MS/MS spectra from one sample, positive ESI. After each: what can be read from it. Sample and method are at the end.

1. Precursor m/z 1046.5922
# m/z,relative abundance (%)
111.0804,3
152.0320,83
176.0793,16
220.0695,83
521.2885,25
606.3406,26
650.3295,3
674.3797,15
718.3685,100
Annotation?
Unassigned. tR 3.6 min.

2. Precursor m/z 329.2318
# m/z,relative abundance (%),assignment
81.0701,34,C6H9+
91.0543,13,C7H7+
93.0700,17,C7H9+
95.0856,59,C7H11+
107.0856,15,C8H11+
109.1012,25,C8H13+
121.1012,13,
127.1118,30,
133.1013,22,C10H13+ (loss of C8H20O5)
141.0910,13,
141.1274,22,
151.1119,21,C10H15O+ (loss of C8H18O4)
159.1017,29,
169.1224,36,C10H17O2+ (loss of C8H16O3)
229.1953,18,C17H25+ (loss of CH8O5)
247.2057,18,C17H27O+ (loss of CH6O4)
265.2162,100,C17H29O2+ (loss of CH2O2 + H2O)
283.2269,12,
Which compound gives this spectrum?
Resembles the [M+H]+ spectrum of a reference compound (O=C(O)CCCCCCCCCCC(=O)CCCCC(=O)O, m/z 315.2166); the precursor differs by +CH2. Ion C18H33O5+, neutral C18H32O5. Treat the relationship as a lead only. tR 3.6 min.

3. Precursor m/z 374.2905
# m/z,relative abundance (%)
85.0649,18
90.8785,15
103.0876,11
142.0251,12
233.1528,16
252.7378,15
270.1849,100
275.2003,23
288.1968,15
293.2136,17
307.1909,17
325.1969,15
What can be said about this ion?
No annotation. tR 3.6 min.

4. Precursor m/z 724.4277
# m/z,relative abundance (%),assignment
95.0490,25,C6H7O+
97.0648,34,C6H9O+
111.0804,37,C7H11O+
137.0961,28,C9H13O+
139.0754,20,C8H11O2+
161.0968,29,C11H13O+
173.1329,28,C13H17+
179.1432,20,C12H19O+
189.1634,10,C14H21+
211.1478,9,C16H19+
311.2356,16,C22H31O+
313.2161,17,C21H29O2+
329.2483,10,C22H33O2+
333.2074,30,C20H29O4+
431.2939,20,
449.3056,46,
467.3158,100,C30H43O4+
485.3254,40,C30H45O5+
What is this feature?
Likely formula C38H58O12 ([M+NH4]+, ion C38H62NO12+). Likely class: Steroids and steroid derivatives. tR 3.6 min.
Chance of each structure for C38H58O12 [M+NH4]+: CC(=O)OC(C)(C)C=CC(=O)C(C)(O)C1CCC2(C)C3CC=C4C(CC(OC5OC(CO)C(O)C(O)C5O)C(O)C4(C)C)C3(C)C(=O)CC12C (0.07) | CC(=O)OC(C)(C)C=CC(=O)C(C)(O)C1C(O)CC2(C)C3CC=C4C(CC(OC5OC(CO)C(O)C(O)C5O)C(=O)C4(C)C)C3(C)CCC12C (in silico) (0.04) | CC(=O)OC(C)(C)C=CC(=O)C(C)(O)C1C(O)CC2(C)C3CC=C4C(CCC(OC5OC(CO)C(O)C(O)C5O)C4(C)C)C3(C)C(=O)CC12C (in silico) (0.03) | something else (0.86)

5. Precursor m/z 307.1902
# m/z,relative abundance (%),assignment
79.0545,18,C6H7+
81.0701,26,C6H9+
91.0542,14,C7H7+
93.0699,19,C7H9+
95.0856,62,C7H11+
105.0700,16,C8H9+
107.0855,20,C8H11+
109.0648,46,C7H9O+ (loss of C11H18O3)
117.0698,15,C9H9+ (loss of C9H18O4)
119.0855,22,C9H11+ (loss of C9H16O4)
131.0855,19,C10H11+ (loss of C8H16O4)
135.0804,100,C9H11O+ (loss of C9H16O3)
145.1012,26,C11H13+ (loss of C7H14O4)
149.0962,16,C10H13O+ (loss of C8H14O3)
159.1016,25,C8H15O3+ (loss of C10H12O)
261.1847,52,C17H25O2+ (loss of CH2O2)
289.1794,15,C18H25O3+ (loss of H2O)
307.1900,98,C18H27O4+ (precursor)
What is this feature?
Ion formula C18H27O4+; adduct and structure open. tR 3.6 min.

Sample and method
Species: Cucumis melo
MS platform: Q Exactive
Preparation in this study: Melon root extracts analysed by LC-MS/MS on a Q Exactive; root sections start, middle and end sampled 5 days after bacterization.
This injection: material: root, start section; time: 5 days
Study: bacterized roots
